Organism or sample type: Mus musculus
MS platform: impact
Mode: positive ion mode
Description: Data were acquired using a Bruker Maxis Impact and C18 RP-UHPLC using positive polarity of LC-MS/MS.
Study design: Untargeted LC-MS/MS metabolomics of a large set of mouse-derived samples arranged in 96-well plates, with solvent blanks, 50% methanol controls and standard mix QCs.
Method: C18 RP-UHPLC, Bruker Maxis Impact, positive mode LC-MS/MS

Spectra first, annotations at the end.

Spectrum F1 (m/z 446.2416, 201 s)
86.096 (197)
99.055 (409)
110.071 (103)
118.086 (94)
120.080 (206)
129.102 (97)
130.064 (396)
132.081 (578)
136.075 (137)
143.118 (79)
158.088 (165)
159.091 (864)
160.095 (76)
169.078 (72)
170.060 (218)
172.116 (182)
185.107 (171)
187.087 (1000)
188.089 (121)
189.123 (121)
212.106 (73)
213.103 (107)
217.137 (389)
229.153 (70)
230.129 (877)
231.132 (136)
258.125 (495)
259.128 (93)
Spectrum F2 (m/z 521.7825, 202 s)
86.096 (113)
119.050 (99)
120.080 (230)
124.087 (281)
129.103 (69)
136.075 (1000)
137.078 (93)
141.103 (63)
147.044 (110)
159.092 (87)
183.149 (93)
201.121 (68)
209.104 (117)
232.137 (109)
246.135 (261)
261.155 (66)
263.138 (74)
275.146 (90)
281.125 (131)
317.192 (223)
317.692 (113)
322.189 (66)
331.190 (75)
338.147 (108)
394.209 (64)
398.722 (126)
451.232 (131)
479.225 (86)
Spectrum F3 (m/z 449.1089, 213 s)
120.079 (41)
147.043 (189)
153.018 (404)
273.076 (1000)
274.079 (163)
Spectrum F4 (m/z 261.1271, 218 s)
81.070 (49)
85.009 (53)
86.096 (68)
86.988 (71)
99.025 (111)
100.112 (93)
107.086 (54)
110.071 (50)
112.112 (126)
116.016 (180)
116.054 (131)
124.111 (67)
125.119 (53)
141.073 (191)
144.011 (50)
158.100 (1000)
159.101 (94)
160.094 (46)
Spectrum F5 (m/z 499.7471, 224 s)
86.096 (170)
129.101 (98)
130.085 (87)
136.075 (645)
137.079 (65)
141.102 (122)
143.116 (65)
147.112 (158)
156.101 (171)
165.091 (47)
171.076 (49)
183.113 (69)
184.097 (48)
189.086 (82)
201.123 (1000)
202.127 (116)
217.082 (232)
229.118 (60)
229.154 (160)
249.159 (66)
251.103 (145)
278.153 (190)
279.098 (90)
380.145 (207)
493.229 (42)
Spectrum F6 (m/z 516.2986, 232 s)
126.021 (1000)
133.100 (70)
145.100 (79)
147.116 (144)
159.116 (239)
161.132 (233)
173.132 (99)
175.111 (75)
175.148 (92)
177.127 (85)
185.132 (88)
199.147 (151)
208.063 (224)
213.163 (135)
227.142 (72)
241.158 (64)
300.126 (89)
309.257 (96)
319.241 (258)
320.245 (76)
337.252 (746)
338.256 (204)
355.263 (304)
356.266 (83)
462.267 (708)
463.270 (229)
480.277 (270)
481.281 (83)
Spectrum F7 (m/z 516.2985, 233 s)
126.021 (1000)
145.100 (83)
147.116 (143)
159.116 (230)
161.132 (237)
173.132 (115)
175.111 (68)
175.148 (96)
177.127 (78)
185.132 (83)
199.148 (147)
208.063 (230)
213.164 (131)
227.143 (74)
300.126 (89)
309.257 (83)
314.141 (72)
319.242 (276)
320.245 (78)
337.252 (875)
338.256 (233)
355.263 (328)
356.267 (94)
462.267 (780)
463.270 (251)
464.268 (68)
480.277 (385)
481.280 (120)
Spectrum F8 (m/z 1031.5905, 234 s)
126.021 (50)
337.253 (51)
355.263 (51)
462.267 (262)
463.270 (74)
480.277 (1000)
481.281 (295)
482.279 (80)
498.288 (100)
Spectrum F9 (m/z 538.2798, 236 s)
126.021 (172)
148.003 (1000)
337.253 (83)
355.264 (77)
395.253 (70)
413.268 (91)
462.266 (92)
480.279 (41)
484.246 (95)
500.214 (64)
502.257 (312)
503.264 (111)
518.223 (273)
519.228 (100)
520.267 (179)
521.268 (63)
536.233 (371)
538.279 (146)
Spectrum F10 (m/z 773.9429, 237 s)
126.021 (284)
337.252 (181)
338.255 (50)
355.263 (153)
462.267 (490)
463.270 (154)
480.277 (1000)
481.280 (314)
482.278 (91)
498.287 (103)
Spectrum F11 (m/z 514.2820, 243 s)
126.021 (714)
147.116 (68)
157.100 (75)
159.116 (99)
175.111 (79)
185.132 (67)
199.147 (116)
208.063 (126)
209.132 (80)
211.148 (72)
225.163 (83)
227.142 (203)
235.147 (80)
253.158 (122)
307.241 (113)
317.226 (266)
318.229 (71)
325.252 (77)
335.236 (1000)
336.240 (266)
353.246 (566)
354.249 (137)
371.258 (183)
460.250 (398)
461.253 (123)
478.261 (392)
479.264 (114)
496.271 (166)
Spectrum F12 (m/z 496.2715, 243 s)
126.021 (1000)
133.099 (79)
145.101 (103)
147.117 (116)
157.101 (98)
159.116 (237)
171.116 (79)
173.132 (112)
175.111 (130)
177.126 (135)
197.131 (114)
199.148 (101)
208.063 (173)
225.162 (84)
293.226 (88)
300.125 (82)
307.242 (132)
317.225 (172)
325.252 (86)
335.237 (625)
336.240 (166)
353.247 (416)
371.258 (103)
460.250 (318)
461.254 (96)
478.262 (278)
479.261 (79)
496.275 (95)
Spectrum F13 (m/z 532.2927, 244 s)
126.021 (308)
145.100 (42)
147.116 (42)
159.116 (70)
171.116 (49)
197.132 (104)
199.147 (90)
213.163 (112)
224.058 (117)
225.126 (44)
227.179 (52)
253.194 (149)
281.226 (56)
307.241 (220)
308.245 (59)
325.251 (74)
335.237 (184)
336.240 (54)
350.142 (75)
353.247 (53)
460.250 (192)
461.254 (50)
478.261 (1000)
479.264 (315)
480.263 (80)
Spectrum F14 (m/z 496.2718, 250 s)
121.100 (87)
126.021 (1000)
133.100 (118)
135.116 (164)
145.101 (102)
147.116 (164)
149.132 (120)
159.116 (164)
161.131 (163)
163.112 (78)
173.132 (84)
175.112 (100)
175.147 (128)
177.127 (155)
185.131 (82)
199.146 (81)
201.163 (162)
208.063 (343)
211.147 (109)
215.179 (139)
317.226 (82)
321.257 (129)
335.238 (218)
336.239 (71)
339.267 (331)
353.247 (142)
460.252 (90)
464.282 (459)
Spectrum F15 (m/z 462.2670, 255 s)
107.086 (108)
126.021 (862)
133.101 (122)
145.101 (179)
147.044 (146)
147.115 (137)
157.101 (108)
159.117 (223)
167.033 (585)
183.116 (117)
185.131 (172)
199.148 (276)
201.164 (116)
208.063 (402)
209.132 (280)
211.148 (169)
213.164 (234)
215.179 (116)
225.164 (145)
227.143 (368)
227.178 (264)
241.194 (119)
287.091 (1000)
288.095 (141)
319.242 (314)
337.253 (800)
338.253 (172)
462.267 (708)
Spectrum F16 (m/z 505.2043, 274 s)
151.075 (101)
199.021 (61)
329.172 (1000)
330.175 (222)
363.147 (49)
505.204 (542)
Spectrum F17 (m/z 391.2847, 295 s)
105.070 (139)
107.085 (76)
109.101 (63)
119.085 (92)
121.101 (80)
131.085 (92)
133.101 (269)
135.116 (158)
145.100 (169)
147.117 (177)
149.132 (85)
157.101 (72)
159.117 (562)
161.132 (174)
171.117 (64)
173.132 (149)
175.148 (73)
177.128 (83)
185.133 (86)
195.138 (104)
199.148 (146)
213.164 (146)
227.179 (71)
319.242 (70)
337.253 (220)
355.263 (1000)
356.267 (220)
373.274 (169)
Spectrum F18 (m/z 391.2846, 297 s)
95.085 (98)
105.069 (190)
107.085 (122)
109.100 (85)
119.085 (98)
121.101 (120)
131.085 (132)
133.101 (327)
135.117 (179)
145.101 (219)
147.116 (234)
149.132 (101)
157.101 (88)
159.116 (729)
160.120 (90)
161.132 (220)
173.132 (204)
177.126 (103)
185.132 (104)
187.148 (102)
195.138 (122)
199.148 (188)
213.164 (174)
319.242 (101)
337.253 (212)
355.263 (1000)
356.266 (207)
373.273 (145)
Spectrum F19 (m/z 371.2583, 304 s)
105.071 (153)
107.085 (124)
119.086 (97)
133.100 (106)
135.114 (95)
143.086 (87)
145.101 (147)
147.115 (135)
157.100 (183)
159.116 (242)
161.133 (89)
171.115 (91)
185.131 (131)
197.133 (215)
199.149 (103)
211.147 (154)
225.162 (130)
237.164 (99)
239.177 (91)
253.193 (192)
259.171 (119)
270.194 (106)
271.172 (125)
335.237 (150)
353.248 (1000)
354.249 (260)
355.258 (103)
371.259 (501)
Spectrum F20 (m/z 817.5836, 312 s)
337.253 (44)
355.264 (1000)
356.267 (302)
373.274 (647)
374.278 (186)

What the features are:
F1 (446.2416): Ion C22H32N5O5+, likely [M+H]+ of C22H31N5O5; structure open.
Peak formulas, by exact mass: m/z 230.129 C13H16N3O+; m/z 229.153 C11H21N2O3+; m/z 213.103 C13H13N2O+; m/z 212.106 C14H14NO+; m/z 189.123 C8H17N2O3+; m/z 187.087 C11H11N2O+; m/z 185.107 C12H13N2+; m/z 170.060 C11H8NO+; m/z 169.078 C11H9N2+; m/z 159.091 C10H11N2+; m/z 143.118 C7H15N2O+; m/z 136.075 C8H10NO+; m/z 132.081 C9H10N+; m/z 130.064 C9H8N+; m/z 118.086 C5H12NO2+; m/z 110.071 C5H8N3+; m/z 99.055 C4H7N2O+; m/z 86.096 C5H12N+
Structure candidates for C22H31N5O5 [M+H]+, most likely first: CC(N)C(=O)NC(Cc1c[nH]c2ccccc12)C(=O)NC(C)C(=O)NC(C(=O)O)C(C)C (in silico) 21%; other 79%
F2 (521.7825): Not annotated.
F3 (449.1089): Ion formula C21H21O11+; adduct and structure open. Confidence 0.98.
Peak formulas, by exact mass: m/z 273.076 C15H13O5+; m/z 153.018 C7H5O4+; m/z 147.043 C9H7O2+
F4 (261.1271): Ion formula C11H21N2O3S+; adduct and structure open. Confidence 1.00.
Peak formulas, by exact mass: m/z 158.100 C8H16NS+; m/z 144.011 C5H6NO2S+; m/z 141.073 C8H13S+; m/z 124.111 C8H14N+; m/z 116.054 C5H10NS+; m/z 116.016 C4H6NOS+; m/z 112.112 C7H14N+; m/z 107.086 C8H11+; m/z 100.112 C6H14N+; m/z 99.025 C5H7S+; m/z 86.096 C5H12N+; m/z 85.009 C4H5S+; m/z 81.070 C6H9+
F5 (499.7471): Not annotated.
F6 (516.2986): Ion C26H46NO7S+, likely [M+H]+ of C26H45NO7S; structure open.
Peak formulas, by exact mass: m/z 480.277 C26H42NO5S+; m/z 462.267 C26H40NO4S+; m/z 300.126 C14H22NO4S+; m/z 241.158 C17H21O+; m/z 227.142 C16H19O+; m/z 213.163 C16H21+; m/z 208.063 C7H14NO4S+; m/z 199.147 C15H19+; m/z 185.132 C14H17+; m/z 177.127 C12H17O+; m/z 175.148 C13H19+; m/z 175.111 C12H15O+; m/z 173.132 C13H17+; m/z 161.132 C12H17+; m/z 159.116 C12H15+; m/z 147.116 C11H15+; m/z 145.100 C11H13+; m/z 133.100 C10H13+; m/z 126.021 C2H8NO3S+
Structure candidates for C26H45NO7S [M+H]+, most likely first: taurohyocholic acid, CC(CCC(=O)NCCS(=O)(=O)O)C1CCC2C3C(O)C(O)C4CC(O)CCC4(C)C3CCC12C 30%; CC(CCC(=O)NCCS(=O)(=O)O)C1CCC2C3(O)CCC4CC(O)CCC4(C)C3CC(O)C12C 5%; CC(CCC(=O)NCCS(=O)(=O)O)C1CCC2C3CC(O)C4CC(O)CCC4(C)C3CC(O)C12C 3%; other 62%
F7 (516.2985): Putatively taurohyocholic acid (C26H45NO7S, [M+H]+): CC(CCC(=O)NCCS(=O)(=O)O)C1CCC2C3C(O)C(O)C4CC(O)CCC4(C)C3CCC12C.
Peak formulas, by exact mass: m/z 480.277 C26H42NO5S+; m/z 464.268 C22H42NO7S+; m/z 462.267 C26H40NO4S+; m/z 314.141 C15H24NO4S+; m/z 300.126 C14H22NO4S+; m/z 227.143 C16H19O+; m/z 213.164 C16H21+; m/z 208.063 C7H14NO4S+; m/z 199.148 C15H19+; m/z 185.132 C14H17+; m/z 177.127 C12H17O+; m/z 175.148 C13H19+; m/z 175.111 C12H15O+; m/z 173.132 C13H17+; m/z 161.132 C12H17+; m/z 159.116 C12H15+; m/z 147.116 C11H15+; m/z 145.100 C11H13+; m/z 126.021 C2H8NO3S+
F8 (1031.5905): Ion formula C52H91N2O14S2+; adduct and structure open. Class: Steroids and steroid derivatives.
Peak formulas, by exact mass: m/z 126.021 C2H8NO3S+
Structure candidates for C26H45NO7S [2M+H]+, most likely first: taurohyocholic acid, CC(CCC(=O)NCCS(=O)(=O)O)C1CCC2C3C(O)C(O)C4CC(O)CCC4(C)C3CCC12C 30%; other 70%
F9 (538.2798): Ion C26H45NNaO7S+, likely [M+Na]+ of C26H45NO7S; structure open. Class: Steroids and steroid derivatives.
Peak formulas, by exact mass: m/z 538.279 C26H45NNaO7S+ precursor; m/z 520.267 C26H43NNaO6S+; m/z 126.021 C2H8NO3S+
Structure candidates for C26H45NO7S [M+Na]+, most likely first: taurohyocholic acid, CC(CCC(=O)NCCS(=O)(=O)O)C1CCC2C3C(O)C(O)C4CC(O)CCC4(C)C3CCC12C 30%; CC(CCC(=O)NCCS(=O)(=O)O)C1CCC2C3C(O)CC4CC(O)CCC4(C)C3C(O)CC12C 4%; CC(CCC(=O)NCCS(=O)(=O)O)C1CCC2C3CC(O)C4CC(O)CCC4(C)C3CC(O)C12C 4%; other 62%
F10 (773.9429): Unknown.
F11 (514.2820): Ion formula C26H44NO7S+; adduct and structure open. Confidence 1.00.
Peak formulas, by exact mass: m/z 496.271 C26H42NO6S+; m/z 478.261 C26H40NO5S+; m/z 460.250 C26H38NO4S+; m/z 307.241 C23H31+; m/z 253.158 C18H21O+; m/z 235.147 C18H19+; m/z 227.142 C16H19O+; m/z 225.163 C17H21+; m/z 211.148 C16H19+; m/z 209.132 C16H17+; m/z 208.063 C7H14NO4S+; m/z 199.147 C15H19+; m/z 185.132 C14H17+; m/z 175.111 C12H15O+; m/z 159.116 C12H15+; m/z 157.100 C12H13+; m/z 147.116 C11H15+; m/z 126.021 C2H8NO3S+
F12 (496.2715): Ion formula C26H42NO6S+; adduct and structure open. Confidence 1.00.
Peak formulas, by exact mass: m/z 496.275 C26H42NO6S+ precursor; m/z 478.262 C26H40NO5S+; m/z 460.250 C26H38NO4S+; m/z 300.125 C14H22NO4S+; m/z 293.226 C22H29+; m/z 225.162 C17H21+; m/z 208.063 C7H14NO4S+; m/z 199.148 C15H19+; m/z 197.131 C15H17+; m/z 177.126 C12H17O+; m/z 175.111 C12H15O+; m/z 173.132 C13H17+; m/z 171.116 C13H15+; m/z 159.116 C12H15+; m/z 157.101 C12H13+; m/z 147.117 C11H15+; m/z 145.101 C11H13+; m/z 133.099 C10H13+; m/z 126.021 C2H8NO3S+
F13 (532.2927): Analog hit: a known compound | CC(CCC(O)C(C)C(=O)NCCS(=O)(=O)O)C1CCC2C3C(O)CC4CC(O)CCC4(C)C3CC(O)C12C | [M+H]+ | delta -42.0470 | -C3H6. 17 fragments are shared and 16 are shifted. That gives C26H45NO8S ([M+H]+). The link is tentative.
Peak formulas, by exact mass: m/z 478.261 C26H40NO5S+; m/z 460.250 C26H38NO4S+; m/z 253.194 C19H25+; m/z 227.179 C17H23+; m/z 225.126 C16H17O+; m/z 213.163 C16H21+; m/z 199.147 C15H19+; m/z 197.132 C15H17+; m/z 171.116 C13H15+; m/z 159.116 C12H15+; m/z 147.116 C11H15+; m/z 145.100 C11H13+; m/z 126.021 C2H8NO3S+
F14 (496.2718): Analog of Taurochenodeoxycholic acid (CC(CCC(=O)NCCS(=O)(=O)O)C1CCC2C3C(O)CC4CC(O)CCC4(C)C3CCC12C); mass difference -4.0313, -H4. (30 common, 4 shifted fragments) Formula C26H41NO6S, [M+H]+. Probably four fewer hydrogens (two more double bonds or rings); the site is not known. The formula is firmer than the structure.
Peak formulas, by exact mass: m/z 460.252 C26H38NO4S+; m/z 215.179 C16H23+; m/z 211.147 C16H19+; m/z 208.063 C7H14NO4S+; m/z 201.163 C15H21+; m/z 199.146 C15H19+; m/z 185.131 C14H17+; m/z 177.127 C12H17O+; m/z 175.147 C13H19+; m/z 175.112 C12H15O+; m/z 173.132 C13H17+; m/z 163.112 C11H15O+; m/z 161.131 C12H17+; m/z 159.116 C12H15+; m/z 149.132 C11H17+; m/z 147.116 C11H15+; m/z 145.101 C11H13+; m/z 135.116 C10H15+; m/z 133.100 C10H13+; m/z 126.021 C2H8NO3S+; m/z 121.100 C9H13+
F15 (462.2670): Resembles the [M+H-2H2O]+ spectrum of Taurodeoxycholic acid (CC(CCC(=O)NCCS(=O)(=O)O)C1CCC2C3CCC4CC(O)CCC4(C)C3CC(O)C12C, m/z 464.2829); the precursor differs by -H2. 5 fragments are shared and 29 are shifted. Ion formula C26H40NO4S+. The link is tentative.
Peak formulas, by exact mass: m/z 462.267 C26H40NO4S+ precursor; m/z 338.253 C20H36NOS+; m/z 241.194 C18H25+; m/z 227.178 C17H23+; m/z 227.143 C16H19O+; m/z 225.164 C17H21+; m/z 215.179 C16H23+; m/z 213.164 C16H21+; m/z 211.148 C16H19+; m/z 209.132 C16H17+; m/z 208.063 C7H14NO4S+; m/z 201.164 C15H21+; m/z 199.148 C15H19+; m/z 185.131 C14H17+; m/z 183.116 C14H15+; m/z 159.117 C12H15+; m/z 157.101 C12H13+; m/z 147.115 C11H15+; m/z 145.101 C11H13+; m/z 133.101 C10H13+; m/z 126.021 C2H8NO3S+; m/z 107.086 C8H11+
F16 (505.2043): Ion C24H34NaO10+, likely [M+Na]+ of C24H34O10; structure open.
Peak formulas, by exact mass: m/z 505.204 C24H34NaO10+ precursor; m/z 363.147 C19H23O7+; m/z 329.172 C18H26NaO4+; m/z 199.021 C6H8NaO6+
F17 (391.2847): Ion formula C24H39O4+; adduct and structure open. Confidence 1.00.
Peak formulas, by exact mass: m/z 373.274 C24H37O3+; m/z 355.263 C24H35O2+; m/z 337.253 C24H33O+; m/z 319.242 C24H31+; m/z 227.179 C17H23+; m/z 213.164 C16H21+; m/z 199.148 C15H19+; m/z 195.138 C12H19O2+; m/z 185.133 C14H17+; m/z 177.128 C12H17O+; m/z 175.148 C13H19+; m/z 173.132 C13H17+; m/z 171.117 C13H15+; m/z 161.132 C12H17+; m/z 159.117 C12H15+; m/z 157.101 C12H13+; m/z 149.132 C11H17+; m/z 147.117 C11H15+; m/z 145.100 C11H13+; m/z 135.116 C10H15+; m/z 133.101 C10H13+; m/z 131.085 C10H11+; m/z 121.101 C9H13+; m/z 119.085 C9H11+; m/z 109.101 C8H13+; m/z 107.085 C8H11+; m/z 105.070 C8H9+
F18 (391.2846): Ion formula C24H39O4+; adduct and structure open.
Peak formulas, by exact mass: m/z 373.273 C24H37O3+; m/z 355.263 C24H35O2+; m/z 337.253 C24H33O+; m/z 319.242 C24H31+; m/z 213.164 C16H21+; m/z 199.148 C15H19+; m/z 195.138 C12H19O2+; m/z 187.148 C14H19+; m/z 185.132 C14H17+; m/z 177.126 C12H17O+; m/z 173.132 C13H17+; m/z 161.132 C12H17+; m/z 159.116 C12H15+; m/z 157.101 C12H13+; m/z 149.132 C11H17+; m/z 147.116 C11H15+; m/z 145.101 C11H13+; m/z 135.117 C10H15+; m/z 133.101 C10H13+; m/z 131.085 C10H11+; m/z 121.101 C9H13+; m/z 119.085 C9H11+; m/z 109.100 C8H13+; m/z 107.085 C8H11+; m/z 105.069 C8H9+; m/z 95.085 C7H11+
F19 (371.2583): Ion formula C24H35O3+; adduct and structure open. Confidence 1.00.
Peak formulas, by exact mass: m/z 371.259 C24H35O3+ precursor; m/z 353.248 C24H33O2+; m/z 335.237 C24H31O+; m/z 271.172 C18H23O2+; m/z 259.171 C17H23O2+; m/z 253.193 C19H25+; m/z 239.177 C18H23+; m/z 237.164 C18H21+; m/z 225.162 C17H21+; m/z 211.147 C16H19+; m/z 199.149 C15H19+; m/z 197.133 C15H17+; m/z 185.131 C14H17+; m/z 171.115 C13H15+; m/z 161.133 C12H17+; m/z 159.116 C12H15+; m/z 157.100 C12H13+; m/z 147.115 C11H15+; m/z 145.101 C11H13+; m/z 143.086 C11H11+; m/z 133.100 C10H13+; m/z 119.086 C9H11+; m/z 107.085 C8H11+; m/z 105.071 C8H9+
F20 (817.5836): Ion formula C48H81O10+; adduct and structure open. Class: Steroids and steroid derivatives. Confidence 1.00.
Peak formulas, by exact mass: m/z 373.274 C24H37O3+; m/z 355.264 C24H35O2+; m/z 337.253 C24H33O+
